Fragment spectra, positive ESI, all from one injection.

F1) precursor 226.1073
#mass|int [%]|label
226.1074|100|C11H16NO4+ (precursor)
208.0957|6|C11H14NO3+ (loss of H2O)
207.0765|3|
191.1053|4|
180.1019|4|C10H14NO2+ (loss of CH2O2)
161.1322|5|
155.0698|5|C8H11O3+ (loss of C3H5NO)
149.0958|5|C10H13O+ (loss of CH3NO3)
126.0548|52|C6H8NO2+
119.0854|5|C9H11+
107.0854|4|C8H11+
101.0596|24|C5H9O2+
86.0965|11|C5H12N+
85.0647|5|C5H9O+
84.0808|13|C5H10N+
83.0492|7|C5H7O+
70.0654|5|C4H8N+
55.0547|12|C4H7+
C11H16NO4+; most likely C11H15NO4 as [M+H]+. No structure assigned. Estimated probability 0.70. Retention time: 1.6 min.

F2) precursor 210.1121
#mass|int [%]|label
210.1123|100|C11H16NO3+ (precursor)
192.1012|72|C11H14NO2+ (loss of H2O)
176.0700|20|C10H10NO2+ (loss of CH6O)
168.1017|25|C9H14NO2+ (loss of C2H2O)
164.1067|75|C10H14NO+ (loss of CH2O2)
150.0912|81|C9H12NO+ (loss of C2H4O2)
149.0597|17|C9H9O2+ (loss of C2H7NO)
148.1119|74|C10H14N+ (loss of CH2O3)
146.0962|66|C10H12N+ (loss of CH2O2 + H2O)
120.0806|31|
96.0807|17|C6H10N+
94.0651|50|C6H8N+
85.0648|40|C5H9O+
84.0808|47|C5H10N+
82.0652|45|C5H8N+
80.0496|28|C5H6N+
70.0654|54|C4H8N+
67.0545|26|C5H7+
The ion is C11H16NO3+. Estimated probability 0.99. Retention time: 1.7 min.

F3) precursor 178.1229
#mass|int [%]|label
178.1225|100|C11H16NO+ (precursor)
155.9751|1|
149.0597|1|
146.9613|1|
145.1173|4|
145.0283|5|
128.9509|2|
121.1012|1|
120.0524|4|
119.0491|47|C8H7O+ (loss of C3H9N)
117.0860|2|
117.0336|1|
104.0782|1|
91.0542|12|C7H7+ (loss of C4H9NO)
88.0216|2|
84.0808|1|
59.0734|1|
58.0656|17|C3H8N+
The ion is C11H16NO+. Estimated probability 1.00. Retention time: 2.5 min.
Possible structures for C11H16NO [M]+ (probability): (3-formylphenyl)methyl-trimethylazanium, C[N+](C)(C)Cc1cccc(C=O)c1 0.34; (2-formylphenyl)methyl-trimethylazanium, C[N+](C)(C)Cc1ccccc1C=O 0.27; trimethyl(phenacyl)azanium, C[N+](C)(C)CC(=O)c1ccccc1 0.16; (4-formylphenyl)methyl-trimethylazanium, C[N+](C)(C)Cc1ccc(C=O)cc1 0.04; something else 0.19

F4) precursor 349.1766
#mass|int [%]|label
349.1756|100|C18H25N2O5+ (precursor)
331.1650|3|C18H23N2O4+ (loss of H2O)
297.1113|6|
285.1599|3|C17H21N2O2+ (loss of CH2O2 + H2O)
249.1231|19|C13H17N2O3+
149.0596|4|C9H9O2+
130.0865|3|
129.1022|3|C6H13N2O+
123.0439|3|C7H7O2+
120.0804|5|
116.0704|11|C5H10NO2+
110.0712|4|
101.0595|3|C5H9O2+
86.0965|18|C5H12N+
84.0809|17|C5H10N+
72.0810|6|C4H10N+
70.0654|14|C4H8N+
55.0547|3|C4H7+
The ion is C18H25N2O5+. Class: Carboxylic acids and derivatives. Estimated probability 0.93. Retention time: 2.2 min.

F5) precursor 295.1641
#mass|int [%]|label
295.1647|100|C15H23N2O4+ (precursor)
278.1121|8|
277.1543|12|C15H21N2O3+ (loss of H2O)
196.0952|9|C10H14NO3+ (loss of C5H9NO)
195.1128|16|C10H15N2O2+
130.0861|28|
129.1023|14|C6H13N2O+
120.0806|24|
116.0705|15|C5H10NO2+
112.0756|13|C6H10NO+
110.0712|9|
101.0596|19|C5H9O2+
86.0965|46|C5H12N+
84.0808|53|C5H10N+
84.0445|9|C4H6NO+
72.0810|16|C4H10N+
70.0654|46|C4H8N+
55.0547|12|C4H7+
C15H23N2O4+; most likely C15H22N2O4 as [M+H]+. No structure assigned. Estimated probability 0.79. Retention time: 1.6 min.

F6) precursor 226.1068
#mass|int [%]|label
226.1073|100|C11H16NO4+ (precursor)
207.1378|6|
179.1182|5|
161.1324|13|
155.0702|9|C8H11O3+ (loss of C3H5NO)
126.0548|60|C6H8NO2+
121.1009|6|C9H13+
119.0853|8|C9H11+
112.0756|6|C6H10NO+
112.0391|5|C5H6NO2+
107.0852|7|C8H11+
101.0596|27|C5H9O2+
86.0964|12|C5H12N+
84.0808|23|C5H10N+
83.0492|9|C5H7O+
70.0654|7|C4H8N+
69.0703|6|C5H9+
55.0547|15|C4H7+
C11H16NO4+; most likely C11H15NO4 as [M+H]+. No structure assigned. Estimated probability 0.86. Retention time: 1.8 min.
Possible structures for C11H15NO4 [M+H]+ (probability): 5-(3-hydroxy-2-methyl-4-oxo-1-pyridinyl)pentanoic acid, Cc1c(O)c(=O)ccn1CCCCC(=O)O 0.24; something else 0.76

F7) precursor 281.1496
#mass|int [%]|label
281.1492|100|C14H21N2O4+ (precursor)
263.1392|3|C14H19N2O3+ (loss of H2O)
235.1432|4|C13H19N2O2+ (loss of CH2O2)
164.1070|4|C10H14NO+
147.0914|14|C9H11N2+
144.1023|4|C7H14NO2+
130.0862|6|
129.1021|6|C6H13N2O+
120.0809|4|
116.0705|6|C5H10NO2+
101.0597|3|C5H9O2+
96.0444|8|C5H6NO+
86.0964|21|C5H12N+
84.0808|20|C5H10N+
82.0651|4|C5H8N+
72.0810|7|C4H10N+
70.0654|12|C4H8N+
55.0547|3|C4H7+
C14H21N2O4+; most likely C14H20N2O4 as [M+H]+. No structure assigned. Class: Carboxylic acids and derivatives. Estimated probability 0.88. Retention time: 1.5 min.

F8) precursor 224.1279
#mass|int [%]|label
224.1281|100|C12H18NO3+ (precursor)
207.1377|9|
200.9719|10|
182.1175|35|C10H16NO2+ (loss of C2H2O)
165.0546|47|C9H9O3+ (loss of C3H9N)
159.9689|10|
155.9745|18|
141.9584|12|
136.1119|22|C9H14N+ (loss of C3H4O3)
123.0805|8|C8H11O+
121.0648|19|C8H9O+
113.9637|17|
95.0855|10|C7H11+
93.0699|39|C7H9+
81.0699|9|C6H9+
79.0544|10|C6H7+
69.0702|10|C5H9+
58.0657|14|C3H8N+
The ion is C12H18NO3+. Estimated probability 0.99. Retention time: 2.6 min.

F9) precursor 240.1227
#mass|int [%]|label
240.1227|100|C12H18NO4+ (precursor)
221.1283|2|
141.0742|4|
140.0704|56|C7H10NO2+
125.0467|3|
102.0630|1|
101.0596|20|C5H9O2+
84.0808|3|C5H10N+
83.0492|6|C5H7O+
70.0654|2|C4H8N+
59.0496|2|C3H7O+
55.0547|11|C4H7+
The ion is C12H18NO4+. Estimated probability 0.99. Retention time: 1.3 min.
Possible structures for C12H17NO4 [M+H]+ (probability): CCc1c(O)c(=O)ccn1CCCCC(=O)O (in silico) 0.17; something else 0.83

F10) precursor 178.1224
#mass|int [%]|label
178.1224|100|C11H16NO+ (precursor)
160.0751|2|
155.9749|1|
146.9613|1|
145.0282|2|
135.9451|1|
128.9505|3|
120.0524|5|
119.0490|48|C8H7O+ (loss of C3H9N)
91.0541|12|C7H7+ (loss of C4H9NO)
88.0216|1|
59.0734|1|
58.0655|22|C3H8N+
The ion is C11H16NO+. Class: Benzene and substituted derivatives. Estimated probability 1.00. Retention time: 2.1 min.
Possible structures for C11H16NO [M]+ (probability): (3-formylphenyl)methyl-trimethylazanium, C[N+](C)(C)Cc1cccc(C=O)c1 0.34; (2-formylphenyl)methyl-trimethylazanium, C[N+](C)(C)Cc1ccccc1C=O 0.27; trimethyl(phenacyl)azanium, C[N+](C)(C)CC(=O)c1ccccc1 0.16; (4-formylphenyl)methyl-trimethylazanium, C[N+](C)(C)Cc1ccc(C=O)cc1 0.04; something else 0.19

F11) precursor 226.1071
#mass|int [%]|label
226.1071|100|C11H16NO4+ (precursor)
197.1285|3|
191.1058|4|
180.1006|10|C10H14NO2+ (loss of CH2O2)
161.1072|15|
149.0959|4|C10H13O+ (loss of CH3NO3)
134.0962|11|C9H12N+ (loss of C2H4O4)
131.0852|3|C10H11+ (loss of CH5NO4)
127.0585|3|
126.0548|54|C6H8NO2+
119.0854|3|C9H11+
101.0596|24|C5H9O2+
86.0964|9|C5H12N+
85.0648|6|C5H9O+
84.0808|10|C5H10N+
83.0491|7|C5H7O+
70.0653|3|C4H8N+
55.0547|13|C4H7+
C11H16NO4+; most likely C11H15NO4 as [M+H]+. No structure assigned. Estimated probability 0.92. Retention time: 1.4 min.
Possible structures for C11H15NO4 [M+H]+ (probability): 5-(3-hydroxy-2-methyl-4-oxo-1-pyridinyl)pentanoic acid, Cc1c(O)c(=O)ccn1CCCCC(=O)O 0.24; something else 0.76

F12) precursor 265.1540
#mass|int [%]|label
265.1540|22|C14H21N2O3+ (precursor)
247.1438|3|
219.1490|3|C13H19N2O+ (loss of CH2O2)
149.1075|4|
130.0862|2|
122.0711|3|
121.0841|8|
120.0806|100|
118.0860|3|C5H12NO2+ from *NC(C(=O)O)C(C)C
116.0703|2|
86.0964|7|C5H12N+
84.0808|8|C5H10N+
72.0810|7|C4H10N+ valine immonium
70.0653|4|C4H8N+
[M+H]+ of Phenylalanylvaline (C14H20N2O3); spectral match. CC(C)C(NC(=O)C(N)Cc1ccccc1)C(=O)O. Class: Organic acids and derivatives > Carboxylic acids and derivatives. Retention time: 1.5 min.

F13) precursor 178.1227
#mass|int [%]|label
178.1225|100|C11H16NO+ (precursor)
161.0959|2|C11H13O+ (loss of NH3)
155.9743|1|
149.0596|1|
145.0283|2|
137.0961|2|C9H13O+ (loss of C2H3N)
135.1165|1|
133.1010|6|C10H13+ (loss of CH3NO)
128.9510|2|
120.0523|4|
119.0854|13|C9H11+ (loss of C2H5NO)
119.0491|46|C8H7O+ (loss of C3H9N)
117.0697|1|
105.0696|1|
91.0542|14|C7H7+ (loss of C4H9NO)
88.0215|2|
59.0734|1|
58.0656|19|C3H8N+
The ion is C11H16NO+. Estimated probability 1.00. Retention time: 2.2 min.
Possible structures for C11H16NO [M]+ (probability): (3-formylphenyl)methyl-trimethylazanium, C[N+](C)(C)Cc1cccc(C=O)c1 0.08; (2-formylphenyl)methyl-trimethylazanium, C[N+](C)(C)Cc1ccccc1C=O 0.05; something else 0.87

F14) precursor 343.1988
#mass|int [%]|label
343.1982|100|C15H27N4O5+ (precursor)
228.1340|5|C10H18N3O3+
200.1392|22|C9H18N3O2+
185.0918|7|C8H13N2O3+
183.1126|5|C9H15N2O2+
178.0722|7|C6H12NO5+
155.1177|6|C8H15N2O+
146.0922|7|C5H12N3O2+
144.0806|7|C10H10N+
130.0861|5|
129.1021|5|C6H13N2O+
116.0705|20|C5H10NO2+
110.0713|7|C5H8N3+
100.0755|4|C5H10NO+
86.0964|30|C5H12N+
84.0808|18|C5H10N+
72.0810|11|C4H10N+
70.0654|29|C4H8N+
C15H27N4O5+; most likely C15H26N4O5 as [M+H]+. No structure assigned. Class: Carboxylic acids and derivatives. Estimated probability 0.96. Retention time: 1.6 min.
Possible structures for C15H26N4O5 [M+H]+ (probability): Asn-Ile-Pro, CCC(C)C(NC(=O)C(N)CC(N)=O)C(=O)N1CCCC1C(=O)O 0.11; Asn-Leu-Pro, CC(C)CC(NC(=O)C(N)CC(N)=O)C(=O)N1CCCC1C(=O)O 0.06; something else 0.83

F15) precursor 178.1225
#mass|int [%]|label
178.1224|100|C11H16NO+ (precursor)
155.9745|1|
153.9557|1|
146.9610|2|
145.0281|1|
135.9454|2|
128.9507|3|
120.0524|5|
119.0491|50|C8H7O+ (loss of C3H9N)
91.0542|12|C7H7+ (loss of C4H9NO)
88.0214|1|
59.0733|2|
58.0656|18|C3H8N+
55.9349|1|
The ion is C11H16NO+. Class: Benzene and substituted derivatives. Estimated probability 1.00. Retention time: 1.6 min.
Possible structures for C11H16NO [M]+ (probability): (3-formylphenyl)methyl-trimethylazanium, C[N+](C)(C)Cc1cccc(C=O)c1 0.34; (2-formylphenyl)methyl-trimethylazanium, C[N+](C)(C)Cc1ccccc1C=O 0.27; trimethyl(phenacyl)azanium, C[N+](C)(C)CC(=O)c1ccccc1 0.16; (4-formylphenyl)methyl-trimethylazanium, C[N+](C)(C)Cc1ccc(C=O)cc1 0.04; something else 0.19

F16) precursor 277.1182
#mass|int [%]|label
277.1187|55|C14H17N2O4+ (precursor)
260.1037|48|
231.1127|25|C13H15N2O2+ (loss of CH2O2)
230.0815|15|C13H12NO3+ (loss of CH5NO)
188.0704|25|C11H10NO2+ (loss of C3H7NO2)
186.0912|63|C12H12NO+ (loss of C2H5NO3)
176.1069|15|C11H14NO+
166.0862|13|C9H12NO2+
144.0805|20|C10H10N+
141.0659|20|C6H9N2O2+
130.0861|13|
129.1019|18|C6H13N2O+
120.0806|42|
116.0705|29|C5H10NO2+
86.0965|100|C5H12N+
84.0808|85|C5H10N+
72.0810|24|C4H10N+
70.0654|53|C4H8N+
C14H17N2O4+; most likely C14H16N2O4 as [M+H]+. No structure assigned. Estimated probability 0.78. Retention time: 1.5 min.

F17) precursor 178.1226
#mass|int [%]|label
178.1226|100|C11H16NO+ (precursor)
168.0363|1|
165.1509|1|
161.0962|1|
150.0915|2|
147.0435|1|
146.9612|1|
145.0284|1|
133.1012|2|C10H13+ (loss of CH3NO)
131.0687|1|
128.9507|2|
120.0525|4|
119.0491|51|C8H7O+ (loss of C3H9N)
91.0542|13|C7H7+ (loss of C4H9NO)
88.0217|1|
59.0734|2|
58.0656|22|C3H8N+
The ion is C11H16NO+. Class: Benzene and substituted derivatives. Estimated probability 1.00. Retention time: 2.7 min.
Possible structures for C11H16NO [M]+ (probability): (3-formylphenyl)methyl-trimethylazanium, C[N+](C)(C)Cc1cccc(C=O)c1 0.34; (2-formylphenyl)methyl-trimethylazanium, C[N+](C)(C)Cc1ccccc1C=O 0.27; trimethyl(phenacyl)azanium, C[N+](C)(C)CC(=O)c1ccccc1 0.16; (4-formylphenyl)methyl-trimethylazanium, C[N+](C)(C)Cc1ccc(C=O)cc1 0.04; something else 0.19

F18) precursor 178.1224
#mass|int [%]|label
178.1224|100|C11H16NO+ (precursor)
155.9743|1|
146.9613|2|
135.9453|2|
128.9507|4|
120.0524|5|
119.0491|51|C8H7O+ (loss of C3H9N)
91.0542|12|C7H7+ (loss of C4H9NO)
88.0215|1|
59.0734|2|
58.0656|22|C3H8N+
55.9349|2|
The ion is C11H16NO+. Class: Benzene and substituted derivatives. Estimated probability 1.00. Retention time: 1.5 min.
Possible structures for C11H16NO [M]+ (probability): (3-formylphenyl)methyl-trimethylazanium, C[N+](C)(C)Cc1cccc(C=O)c1 0.34; (2-formylphenyl)methyl-trimethylazanium, C[N+](C)(C)Cc1ccccc1C=O 0.27; trimethyl(phenacyl)azanium, C[N+](C)(C)CC(=O)c1ccccc1 0.16; (4-formylphenyl)methyl-trimethylazanium, C[N+](C)(C)Cc1ccc(C=O)cc1 0.04; something else 0.19

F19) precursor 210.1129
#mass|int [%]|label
210.1118|36|C11H16NO3+ (precursor)
193.1218|5|
192.1020|14|C11H14NO2+ (loss of H2O)
168.0768|7|
165.0910|7|C10H13O2+ (loss of CH3NO)
164.1069|21|C10H14NO+ (loss of CH2O2)
149.0601|6|C9H9O2+ (loss of C2H7NO)
147.1167|6|
133.1014|6|C10H13+ (loss of CH3NO3)
125.0788|7|
124.0757|100|C7H10NO+ (loss of C4H6O2)
123.0801|6|C8H11O+ (loss of C3H5NO2)
95.0856|8|C7H11+
84.9598|8|
84.0808|6|C5H10N+
81.0700|6|C6H9+
81.0337|6|C5H5O+
67.0546|6|C5H7+
C11H16NO3+; most likely C11H15NO3 as [M+H]+. No structure assigned. Estimated probability 0.81. Retention time: 2.6 min.

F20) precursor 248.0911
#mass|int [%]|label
248.0910|3|C13H14NO4+ (precursor)
232.0962|2|
231.1113|3|
220.0970|2|
203.0894|14|
202.0860|100|C12H12NO2+ (loss of CH2O2)
200.0705|4|
165.0546|17|C9H9O3+ (loss of C4H5NO)
147.0438|12|C9H7O2+
146.0598|2|
123.0439|19|C7H7O2+
119.0491|8|C8H7O+
86.0964|4|
84.0808|6|
70.0653|3|
Level 3: related to the [M+H]+ ion of a known compound, O=C(O)C(Cc1ccc(O)cc1)Nc1ccc(O)cc1, with -C2H2 (-26.0157 Da). (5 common, 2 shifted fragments) That gives C13H13NO4 ([M+H]+). The link is tentative. Retention time: 1.3 min.

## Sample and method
Source: Mus musculus
Instrument: Q Exactive
Preparation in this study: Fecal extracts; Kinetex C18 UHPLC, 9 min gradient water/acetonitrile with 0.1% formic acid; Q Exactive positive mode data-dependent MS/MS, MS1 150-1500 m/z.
Method: C18 UHPLC, Q Exactive, positive mode
Strain: C57BL/6N
Material: feces
Data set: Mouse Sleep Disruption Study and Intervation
